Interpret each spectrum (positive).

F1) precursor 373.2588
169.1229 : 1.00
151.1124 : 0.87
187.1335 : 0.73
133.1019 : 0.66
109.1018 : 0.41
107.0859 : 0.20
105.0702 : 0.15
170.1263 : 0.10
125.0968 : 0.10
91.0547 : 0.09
Composition C20H37O6+; not identified further. Retention time: 5.1 min.
Assigned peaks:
187.1335 = C10H19O3+
169.1229 = C10H17O2+
151.1124 = C10H15O+
133.1019 = C10H13+
125.0968 = C8H13O+
109.1018 = C8H13+
107.0859 = C8H11+
105.0702 = C8H9+
91.0547 = C7H7+

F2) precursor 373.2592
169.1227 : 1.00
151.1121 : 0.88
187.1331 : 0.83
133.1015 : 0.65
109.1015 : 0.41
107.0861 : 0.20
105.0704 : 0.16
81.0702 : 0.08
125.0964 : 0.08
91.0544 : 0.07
Composition C20H37O6+; not identified further. Retention time: 5.1 min.
Assigned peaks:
187.1331 = C10H19O3+
169.1227 = C10H17O2+
151.1121 = C10H15O+
133.1015 = C10H13+
125.0964 = C8H13O+
109.1015 = C8H13+
107.0861 = C8H11+
105.0704 = C8H9+
91.0544 = C7H7+
81.0702 = C6H9+

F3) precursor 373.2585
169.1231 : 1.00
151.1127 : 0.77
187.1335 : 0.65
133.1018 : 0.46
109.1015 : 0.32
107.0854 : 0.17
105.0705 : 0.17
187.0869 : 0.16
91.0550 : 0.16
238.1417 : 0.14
Composition C20H37O6+; not identified further. Retention time: 5.2 min.
Assigned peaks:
187.1335 = C10H19O3+
169.1231 = C10H17O2+
151.1127 = C10H15O+
133.1018 = C10H13+
109.1015 = C8H13+
107.0854 = C8H11+
105.0705 = C8H9+
91.0550 = C7H7+

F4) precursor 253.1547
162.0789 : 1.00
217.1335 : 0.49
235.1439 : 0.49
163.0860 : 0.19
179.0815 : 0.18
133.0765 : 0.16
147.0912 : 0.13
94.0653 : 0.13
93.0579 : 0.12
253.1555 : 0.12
Ion C13H21N2O3+, likely [M+H]+ of C13H20N2O3; structure open. Retention time: 5.2 min.
Assigned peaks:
253.1555 = C13H21N2O3+ (precursor)
235.1439 = C13H19N2O2+ loss of H2O
217.1335 = C13H17N2O+ loss of 2 H2O
179.0815 = C9H11N2O2+ loss of C4H10O
162.0789 = C9H10N2O+•
133.0765 = C8H9N2+
94.0653 = C6H8N+
93.0579 = C6H7N+•

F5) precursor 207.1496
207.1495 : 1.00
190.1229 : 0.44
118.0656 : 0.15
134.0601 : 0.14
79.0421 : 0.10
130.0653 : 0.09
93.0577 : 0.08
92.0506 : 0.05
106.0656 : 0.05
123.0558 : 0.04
Ion C12H19N2O+, likely [M+H]+ of C12H18N2O; structure open. Retention time: 5.2 min.
Chance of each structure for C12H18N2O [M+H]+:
2-hexylpyridine-3-carboxamide, CCCCCCc1ncccc1C(N)=O (0.32)
4-hexylpyridine-3-carboxamide, CCCCCCc1ccncc1C(N)=O (0.27)
something else (0.41)
Assigned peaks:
207.1495 = C12H19N2O+ (precursor)
190.1229 = C12H16NO+ loss of NH3
134.0601 = C8H8NO+ loss of C4H11N
130.0653 = C9H8N+ loss of C3H11NO
123.0558 = C6H7N2O+ loss of C6H12
118.0656 = C8H8N+ loss of C4H11NO
106.0656 = C7H8N+
93.0577 = C6H7N+•
92.0506 = C6H6N+
79.0421 = C5H5N+•

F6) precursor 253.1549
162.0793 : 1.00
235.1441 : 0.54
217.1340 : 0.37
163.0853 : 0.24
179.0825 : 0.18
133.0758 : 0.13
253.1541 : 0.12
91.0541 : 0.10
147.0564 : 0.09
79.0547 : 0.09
Ion C13H21N2O3+, likely [M+H]+ of C13H20N2O3; structure open. Retention time: 5.2 min.
Assigned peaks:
253.1541 = C13H21N2O3+ (precursor)
235.1441 = C13H19N2O2+ loss of H2O
217.1340 = C13H17N2O+ loss of 2 H2O
179.0825 = C9H11N2O2+ loss of C4H10O
162.0793 = C9H10N2O+•
133.0758 = C8H9N2+
91.0541 = C7H7+
79.0547 = C6H7+

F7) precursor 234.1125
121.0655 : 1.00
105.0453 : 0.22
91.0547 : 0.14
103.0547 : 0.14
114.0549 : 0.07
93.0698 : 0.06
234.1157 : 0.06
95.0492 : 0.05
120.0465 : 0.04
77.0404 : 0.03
Composition C13H16NO3+; not identified further. Retention time: 5.2 min.
Assigned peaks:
234.1157 = C13H16NO3+ (precursor)
121.0655 = C8H9O+
114.0549 = C5H8NO2+
103.0547 = C8H7+
95.0492 = C6H7O+
93.0698 = C7H9+
91.0547 = C7H7+

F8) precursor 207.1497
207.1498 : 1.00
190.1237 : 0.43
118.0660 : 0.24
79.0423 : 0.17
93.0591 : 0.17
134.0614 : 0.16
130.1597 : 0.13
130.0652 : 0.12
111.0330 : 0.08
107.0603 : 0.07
Ion C12H19N2O+, likely [M+H]+ of C12H18N2O; structure open. Retention time: 5.2 min.
Chance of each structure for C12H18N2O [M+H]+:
2-hexylpyridine-3-carboxamide, CCCCCCc1ncccc1C(N)=O (0.32)
4-hexylpyridine-3-carboxamide, CCCCCCc1ccncc1C(N)=O (0.27)
something else (0.41)
Assigned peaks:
207.1498 = C12H19N2O+ (precursor)
190.1237 = C12H16NO+ loss of NH3
134.0614 = C8H8NO+ loss of C4H11N
130.0652 = C9H8N+ loss of C3H11NO
118.0660 = C8H8N+ loss of C4H11NO
107.0603 = C6H7N2+
79.0423 = C5H5N+•

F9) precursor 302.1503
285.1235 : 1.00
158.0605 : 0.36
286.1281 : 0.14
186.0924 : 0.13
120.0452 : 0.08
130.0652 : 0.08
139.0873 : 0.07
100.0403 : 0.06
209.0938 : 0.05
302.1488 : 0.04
Composition C16H20N3O3+; not identified further. Retention time: 5.2 min.
Assigned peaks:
302.1488 = C16H20N3O3+ (precursor)
285.1235 = C16H17N2O3+ loss of NH3
209.0938 = C10H13N2O3+ loss of C6H7N
186.0924 = C12H12NO+
158.0605 = C10H8NO+
139.0873 = C7H11N2O+
130.0652 = C9H8N+
120.0452 = C7H6NO+
100.0403 = C4H6NO2+

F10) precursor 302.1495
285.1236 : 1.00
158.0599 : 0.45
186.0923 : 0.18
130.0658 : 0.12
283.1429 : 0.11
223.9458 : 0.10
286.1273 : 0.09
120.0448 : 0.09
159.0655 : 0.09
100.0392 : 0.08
Composition C16H20N3O3+; not identified further. Retention time: 5.3 min.
Assigned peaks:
285.1236 = C16H17N2O3+ loss of NH3
186.0923 = C12H12NO+
158.0599 = C10H8NO+
130.0658 = C9H8N+
120.0448 = C7H6NO+
100.0392 = C4H6NO2+

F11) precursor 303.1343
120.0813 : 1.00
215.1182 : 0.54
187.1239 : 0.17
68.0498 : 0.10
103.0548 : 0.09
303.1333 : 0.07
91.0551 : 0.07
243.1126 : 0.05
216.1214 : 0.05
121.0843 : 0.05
Ion C16H19N2O4+, likely [M+H]+ of C16H18N2O4; structure open. Likely class: Carboxylic acids and derivatives. Retention time: 5.3 min.
Assigned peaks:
303.1333 = C16H19N2O4+ (precursor)
243.1126 = C14H15N2O2+ loss of C2H4O2
215.1182 = C13H15N2O+ loss of C3H4O3
187.1239 = C12H15N2+
120.0813 = C8H10N+
103.0548 = C8H7+
91.0551 = C7H7+
68.0498 = C4H6N+

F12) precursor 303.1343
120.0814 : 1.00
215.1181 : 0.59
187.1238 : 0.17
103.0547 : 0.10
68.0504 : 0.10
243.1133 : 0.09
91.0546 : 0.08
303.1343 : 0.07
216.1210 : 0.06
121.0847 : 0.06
Ion C16H19N2O4+, likely [M+H]+ of C16H18N2O4; structure open. Retention time: 5.3 min.
Assigned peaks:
303.1343 = C16H19N2O4+ (precursor)
243.1133 = C14H15N2O2+ loss of C2H4O2
215.1181 = C13H15N2O+ loss of C3H4O3
187.1238 = C12H15N2+
120.0814 = C8H10N+
103.0547 = C8H7+
91.0546 = C7H7+
68.0504 = C4H6N+

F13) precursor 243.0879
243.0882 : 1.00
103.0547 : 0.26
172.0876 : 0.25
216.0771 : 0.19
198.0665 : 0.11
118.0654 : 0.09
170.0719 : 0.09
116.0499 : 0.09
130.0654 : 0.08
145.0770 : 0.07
[M+H]+ of lumichrome (C12H10N4O2); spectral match. Cc1cc2nc3nc(O)nc(O)c3nc2cc1C Regioisomers cannot be ruled out by MS2. Class: Pteridines and derivatives. Retention time: 5.3 min.
Assigned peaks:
243.0882 = C12H11N4O2+ (precursor)
216.0771 = C11H10N3O2+ loss of HCN
198.0665 = C11H8N3O+ loss of CH3NO
172.0876 = C10H10N3+ loss of C2HNO2
170.0719 = C10H8N3+ loss of C2H3NO2
145.0770 = C9H9N2+ loss of C3H2N2O2
130.0654 = C9H8N+
118.0654 = C8H8N+
116.0499 = C8H6N+
103.0547 = C8H7+

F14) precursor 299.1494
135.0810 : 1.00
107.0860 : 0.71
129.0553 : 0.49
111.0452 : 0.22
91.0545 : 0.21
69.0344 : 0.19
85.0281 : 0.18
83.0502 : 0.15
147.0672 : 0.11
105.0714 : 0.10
Ion C15H23O6+, likely [M+H]+ of C15H22O6; structure open. Retention time: 5.3 min.
Chance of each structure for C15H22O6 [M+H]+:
Cc1ccc(C2OCC(O)C(C(O)C(O)CO)O2)cc1C (0.14)
Cc1ccc(C2OC(CO)C(O)C(C(O)CO)O2)cc1C (0.11)
Cc1ccc(C2OCC(O)C(C(O)C(O)CO)O2)c(C)c1 (0.05)
something else (0.70)
Assigned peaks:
135.0810 = C9H11O+
129.0553 = C6H9O3+
111.0452 = C6H7O2+
107.0860 = C8H11+
105.0714 = C8H9+
91.0545 = C7H7+
85.0281 = C4H5O2+
83.0502 = C5H7O+
69.0344 = C4H5O+

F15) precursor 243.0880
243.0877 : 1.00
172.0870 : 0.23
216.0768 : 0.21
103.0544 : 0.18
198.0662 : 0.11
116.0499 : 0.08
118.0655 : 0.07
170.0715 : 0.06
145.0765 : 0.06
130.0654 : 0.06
Neutral formula C12H10N4O2 ([M+H]+); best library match lumichrome, SMILES Cc1cc2nc3nc(O)nc(O)c3nc2cc1C. No standard was run, so an isomer is possible. Retention time: 5.3 min.
Assigned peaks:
243.0877 = C12H11N4O2+ (precursor)
216.0768 = C11H10N3O2+ loss of HCN
198.0662 = C11H8N3O+ loss of CH3NO
172.0870 = C10H10N3+ loss of C2HNO2
170.0715 = C10H8N3+ loss of C2H3NO2
145.0765 = C9H9N2+ loss of C3H2N2O2
130.0654 = C9H8N+
118.0655 = C8H8N+
116.0499 = C8H6N+
103.0544 = C8H7+

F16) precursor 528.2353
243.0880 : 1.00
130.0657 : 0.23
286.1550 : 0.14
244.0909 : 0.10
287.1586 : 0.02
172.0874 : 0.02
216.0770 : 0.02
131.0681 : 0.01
Unassigned. Retention time: 5.3 min.

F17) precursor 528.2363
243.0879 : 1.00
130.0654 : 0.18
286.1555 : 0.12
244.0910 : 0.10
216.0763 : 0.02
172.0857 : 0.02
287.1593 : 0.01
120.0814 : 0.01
Unknown. Retention time: 5.4 min.

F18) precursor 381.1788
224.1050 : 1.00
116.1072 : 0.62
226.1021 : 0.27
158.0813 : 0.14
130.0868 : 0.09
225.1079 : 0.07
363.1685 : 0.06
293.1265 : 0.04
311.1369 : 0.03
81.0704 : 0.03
No annotation. Retention time: 5.4 min.

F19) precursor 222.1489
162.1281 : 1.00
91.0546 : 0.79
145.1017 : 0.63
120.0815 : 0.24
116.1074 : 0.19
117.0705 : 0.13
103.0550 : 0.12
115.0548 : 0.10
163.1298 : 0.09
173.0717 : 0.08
Composition C13H20NO2+; not identified further. Likely class: Benzene and substituted derivatives. Retention time: 5.4 min.
Assigned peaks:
162.1281 = C11H16N+ loss of C2H4O2
145.1017 = C11H13+ loss of C2H7NO2
120.0815 = C8H10N+
117.0705 = C9H9+
116.1074 = C6H14NO+
115.0548 = C9H7+
103.0550 = C8H7+
91.0546 = C7H7+

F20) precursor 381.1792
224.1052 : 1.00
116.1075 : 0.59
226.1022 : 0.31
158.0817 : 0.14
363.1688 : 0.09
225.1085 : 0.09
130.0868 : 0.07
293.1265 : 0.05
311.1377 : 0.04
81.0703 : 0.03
Unknown. Retention time: 5.4 min.

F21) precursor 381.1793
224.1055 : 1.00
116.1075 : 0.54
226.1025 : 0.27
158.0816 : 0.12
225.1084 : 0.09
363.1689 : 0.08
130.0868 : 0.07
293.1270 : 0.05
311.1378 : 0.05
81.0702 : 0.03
No confident match or formula. Retention time: 5.4 min.

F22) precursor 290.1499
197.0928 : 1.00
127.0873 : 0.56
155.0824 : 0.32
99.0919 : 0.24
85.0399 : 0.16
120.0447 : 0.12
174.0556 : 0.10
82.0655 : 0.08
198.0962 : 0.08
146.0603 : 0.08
Ion C15H20N3O3+, likely [M+H]+ of C15H19N3O3; structure open. Retention time: 5.4 min.
Assigned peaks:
197.0928 = C9H13N2O3+ loss of C6H7N
174.0556 = C10H8NO2+
155.0824 = C7H11N2O2+
146.0603 = C9H8NO+
127.0873 = C6H11N2O+
120.0447 = C7H6NO+
99.0919 = C5H11N2+
85.0399 = C3H5N2O+
82.0655 = C5H8N+

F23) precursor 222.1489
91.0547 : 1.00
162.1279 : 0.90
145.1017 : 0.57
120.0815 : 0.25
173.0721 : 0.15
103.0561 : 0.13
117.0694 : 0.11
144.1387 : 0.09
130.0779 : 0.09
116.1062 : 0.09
Composition C13H20NO2+; not identified further. Likely class: Benzene and substituted derivatives. Retention time: 5.4 min.
Assigned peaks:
162.1279 = C11H16N+ loss of C2H4O2
145.1017 = C11H13+ loss of C2H7NO2
120.0815 = C8H10N+
91.0547 = C7H7+

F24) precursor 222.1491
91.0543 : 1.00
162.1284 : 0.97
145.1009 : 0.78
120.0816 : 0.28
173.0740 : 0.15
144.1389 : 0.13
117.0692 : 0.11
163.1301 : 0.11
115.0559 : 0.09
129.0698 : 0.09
Composition C13H20NO2+; not identified further. Retention time: 5.4 min.
Assigned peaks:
162.1284 = C11H16N+ loss of C2H4O2
145.1009 = C11H13+ loss of C2H7NO2
129.0698 = C10H9+ loss of C3H11NO2
120.0816 = C8H10N+
91.0543 = C7H7+

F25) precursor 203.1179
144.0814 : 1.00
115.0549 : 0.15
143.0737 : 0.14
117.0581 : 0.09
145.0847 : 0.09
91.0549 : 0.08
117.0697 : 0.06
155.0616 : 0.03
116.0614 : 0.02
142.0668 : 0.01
[M+H]+ of N-Acetyltryptamine (C12H14N2O); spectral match. CC(=O)NCCc1c[nH]c2ccccc12 Isomers are not excluded. Retention time: 5.5 min.
Assigned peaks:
155.0616 = C10H7N2+ loss of C2H8O
144.0814 = C10H10N+ (*CCc1c[nH]c2ccccc12)
143.0737 = C10H9N+•
117.0697 = C9H9+ loss of C3H6N2O
115.0549 = C9H7+ loss of C3H8N2O
91.0549 = C7H7+

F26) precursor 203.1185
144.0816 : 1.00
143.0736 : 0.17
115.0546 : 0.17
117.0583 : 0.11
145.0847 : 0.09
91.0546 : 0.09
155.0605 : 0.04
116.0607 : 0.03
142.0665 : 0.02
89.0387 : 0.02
Putatively N-Acetyltryptamine (C12H14N2O, [M+H]+): C(CNC(C)=O)c1c[nH]c2ccccc12. Retention time: 5.5 min.
Assigned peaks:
155.0605 = C10H7N2+ loss of C2H8O
144.0816 = C10H10N+ (*CCc1c[nH]c2ccccc12)
143.0736 = C10H9N+•
142.0665 = C10H8N+ loss of C2H7NO
117.0583 = C8H7N+•
115.0546 = C9H7+ loss of C3H8N2O
91.0546 = C7H7+

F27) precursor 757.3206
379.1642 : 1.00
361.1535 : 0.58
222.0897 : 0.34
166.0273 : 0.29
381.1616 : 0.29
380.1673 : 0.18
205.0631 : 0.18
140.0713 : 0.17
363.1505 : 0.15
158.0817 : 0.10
Unknown. Retention time: 5.5 min.

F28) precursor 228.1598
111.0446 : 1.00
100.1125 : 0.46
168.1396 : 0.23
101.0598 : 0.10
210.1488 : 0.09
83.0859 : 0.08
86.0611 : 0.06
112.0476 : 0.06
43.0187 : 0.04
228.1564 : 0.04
Ion C12H22NO3+, likely [M+H]+ of C12H21NO3; structure open. Retention time: 5.5 min.
Chance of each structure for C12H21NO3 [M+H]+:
C=CCCCCNC(=O)CCCCC(=O)O (in silico) (0.09)
6-(cyclohexylamino)-6-oxohexanoic acid, O=C(O)CCCCC(=O)NC1CCCCC1 (0.06)
something else (0.85)
Assigned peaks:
210.1488 = C12H20NO2+ loss of H2O
168.1396 = C10H18NO+ loss of C2H4O2
111.0446 = C6H7O2+
101.0598 = C5H9O2+
100.1125 = C6H14N+
86.0611 = C4H8NO+
83.0859 = C6H11+

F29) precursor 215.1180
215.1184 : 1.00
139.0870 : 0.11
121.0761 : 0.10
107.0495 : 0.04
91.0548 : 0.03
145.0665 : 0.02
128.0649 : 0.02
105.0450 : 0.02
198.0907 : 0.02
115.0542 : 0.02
Ion C13H15N2O+, likely [M+H]+ of C13H14N2O; structure open. Retention time: 5.6 min.
Chance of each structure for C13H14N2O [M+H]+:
4-[(5,6-dimethylpyrazin-2-yl)methyl]phenol, Cc1ncc(Cc2ccc(O)cc2)nc1C (0.07)
Cc1cnc(C)c(Cc2ccc(O)cc2)n1 (in silico) (0.03)
something else (0.90)
Assigned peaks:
215.1184 = C13H15N2O+ (precursor)
139.0870 = C7H11N2O+ loss of C6H4
121.0761 = C7H9N2+ loss of C6H6O
115.0542 = C9H7+
107.0495 = C7H7O+
105.0450 = C6H5N2+
91.0548 = C7H7+

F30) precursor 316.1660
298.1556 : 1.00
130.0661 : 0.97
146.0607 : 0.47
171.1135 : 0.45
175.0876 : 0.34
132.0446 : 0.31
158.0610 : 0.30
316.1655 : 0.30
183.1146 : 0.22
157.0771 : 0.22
[M+H]+ of C17H21N3O3; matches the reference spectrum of CC(C)CC1NC(=O)C2CC3(O)c4ccccc4NC3N2C1=O. A positional isomer or stereoisomer could give the same spectrum. Retention time: 5.6 min.
Assigned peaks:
316.1655 = C17H22N3O3+ (precursor)
298.1556 = C17H20N3O2+ loss of H2O
183.1146 = C9H15N2O2+
175.0876 = C10H11N2O+
171.1135 = C8H15N2O2+
158.0610 = C10H8NO+
157.0771 = C10H9N2+
146.0607 = C9H8NO+
132.0446 = C8H6NO+
130.0661 = C9H8N+

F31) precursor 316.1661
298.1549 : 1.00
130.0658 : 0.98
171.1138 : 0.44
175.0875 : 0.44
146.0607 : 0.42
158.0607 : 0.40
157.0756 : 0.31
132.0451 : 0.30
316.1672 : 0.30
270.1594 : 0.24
[M+H]+ of C17H21N3O3; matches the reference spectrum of CC(C)CC1NC(=O)C2CC3(O)c4ccccc4NC3N2C1=O. Isomers are not excluded. Class: Organoheterocyclic compounds / Indoles and derivatives. Retention time: 5.7 min.
Assigned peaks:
316.1672 = C17H22N3O3+ (precursor)
298.1549 = C17H20N3O2+ loss of H2O
175.0875 = C10H11N2O+
171.1138 = C8H15N2O2+
158.0607 = C10H8NO+
146.0607 = C9H8NO+
132.0451 = C8H6NO+
130.0658 = C9H8N+

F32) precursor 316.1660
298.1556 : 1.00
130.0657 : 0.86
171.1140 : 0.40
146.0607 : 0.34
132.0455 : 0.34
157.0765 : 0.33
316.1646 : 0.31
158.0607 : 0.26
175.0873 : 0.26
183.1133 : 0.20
[M+H]+ of C17H21N3O3; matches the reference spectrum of CC(C)CC1NC(=O)C2CC3(O)c4ccccc4NC3N2C1=O. A positional isomer or stereoisomer could give the same spectrum. Belongs to Organoheterocyclic compounds > Indoles and derivatives. Retention time: 5.7 min.
Assigned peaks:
316.1646 = C17H22N3O3+ (precursor)
298.1556 = C17H20N3O2+ loss of H2O
183.1133 = C9H15N2O2+
175.0873 = C10H11N2O+
171.1140 = C8H15N2O2+
158.0607 = C10H8NO+
157.0765 = C10H9N2+
146.0607 = C9H8NO+
132.0455 = C8H6NO+
130.0657 = C9H8N+

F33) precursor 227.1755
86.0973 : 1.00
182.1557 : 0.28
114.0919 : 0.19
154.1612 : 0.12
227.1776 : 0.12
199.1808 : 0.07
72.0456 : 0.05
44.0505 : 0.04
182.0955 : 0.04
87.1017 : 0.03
Composition C12H23N2O2+; not identified further. Likely class: Carboxylic acids and derivatives. Retention time: 5.7 min.
Assigned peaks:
227.1776 = C12H23N2O2+ (precursor)
199.1808 = C11H23N2O+ loss of CO
182.1557 = C11H20NO+ loss of CH3NO
114.0919 = C6H12NO+
86.0973 = C5H12N+
72.0456 = C3H6NO+
44.0505 = C2H6N+

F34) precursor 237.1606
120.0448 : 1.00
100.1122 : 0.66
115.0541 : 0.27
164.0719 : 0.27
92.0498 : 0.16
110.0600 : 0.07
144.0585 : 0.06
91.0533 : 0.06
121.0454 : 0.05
C13H20N2O2, seen as [M+H]+. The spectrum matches Procaine, CCN(CC)CCOC(=O)c1ccc(N)cc1 (MSI level 2). Compound class: Benzenoids / Benzene and substituted derivatives. Retention time: 5.7 min.
Assigned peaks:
164.0719 = C9H10NO2+ (*CCOC(=O)c1ccc(N)cc1)
120.0448 = C7H6NO+ (*C(=O)c1ccc(N)cc1)
100.1122 = C6H14N+
92.0498 = C6H6N+

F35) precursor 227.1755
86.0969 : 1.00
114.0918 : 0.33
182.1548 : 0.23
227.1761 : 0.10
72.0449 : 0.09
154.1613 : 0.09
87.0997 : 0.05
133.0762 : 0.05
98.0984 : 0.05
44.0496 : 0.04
Ion C12H23N2O2+, likely [M+H]+ of C12H22N2O2; structure open. Likely class: Carboxylic acids and derivatives. Retention time: 5.7 min.
Chance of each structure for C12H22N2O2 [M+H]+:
Cyclo(L-leucyl-leucyl), CC(C)CC1NC(=O)C(CC(C)C)NC1=O (0.51)
Cyclo-(Leu-Ile), CCC(C)C1N=C(O)C(CC(C)C)N=C1O (0.04)
something else (0.45)
Assigned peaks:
227.1761 = C12H23N2O2+ (precursor)
182.1548 = C11H20NO+ loss of CH3NO
114.0918 = C6H12NO+
86.0969 = C5H12N+
72.0449 = C3H6NO+

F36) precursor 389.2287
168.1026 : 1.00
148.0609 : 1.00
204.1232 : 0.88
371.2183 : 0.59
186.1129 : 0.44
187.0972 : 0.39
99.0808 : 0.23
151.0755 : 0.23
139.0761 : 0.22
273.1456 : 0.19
Ion C18H33N2O7+, likely [M+H]+ of C18H32N2O7; structure open. Retention time: 5.8 min.
Assigned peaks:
371.2183 = C18H31N2O6+ loss of H2O
273.1456 = C12H21N2O5+
204.1232 = C9H18NO4+
187.0972 = C9H15O4+
186.1129 = C9H16NO3+
168.1026 = C9H14NO2+
151.0755 = C9H11O2+
148.0609 = C5H10NO4+
139.0761 = C8H11O2+
99.0808 = C6H11O+

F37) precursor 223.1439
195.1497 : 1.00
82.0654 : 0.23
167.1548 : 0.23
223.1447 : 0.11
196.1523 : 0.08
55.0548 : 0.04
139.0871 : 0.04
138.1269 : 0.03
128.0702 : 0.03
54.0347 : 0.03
Composition C12H19N2O2+; not identified further. Likely class: Carboxylic acids and derivatives. Retention time: 5.8 min.
Assigned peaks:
223.1447 = C12H19N2O2+ (precursor)
195.1497 = C11H19N2O+ loss of CO
167.1548 = C10H19N2+ loss of C2O2
82.0654 = C5H8N+
55.0548 = C4H7+

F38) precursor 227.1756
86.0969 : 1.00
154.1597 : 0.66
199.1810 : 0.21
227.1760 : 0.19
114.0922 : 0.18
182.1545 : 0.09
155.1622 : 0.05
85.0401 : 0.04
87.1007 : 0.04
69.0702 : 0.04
Composition C12H23N2O2+; not identified further. Likely class: Carboxylic acids and derivatives. Retention time: 5.9 min.
Assigned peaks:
227.1760 = C12H23N2O2+ (precursor)
199.1810 = C11H23N2O+ loss of CO
182.1545 = C11H20NO+ loss of CH3NO
154.1597 = C10H20N+ loss of C2H3NO2
114.0922 = C6H12NO+
86.0969 = C5H12N+
85.0401 = C3H5N2O+

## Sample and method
Species: Streptomyces sp. BRA-346
Instrument: ESI-qQTOF Impact II
Dose: 100 ug/ml
Medium: A1 medium
Treatment: ampicillin
Title: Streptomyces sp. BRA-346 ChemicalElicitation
Tags: Marine Bacteria, Chemical Elicitation, Epoxyketone peptides, Proteasome inhibitors, Metabolomics, NP3_MS_Workflow
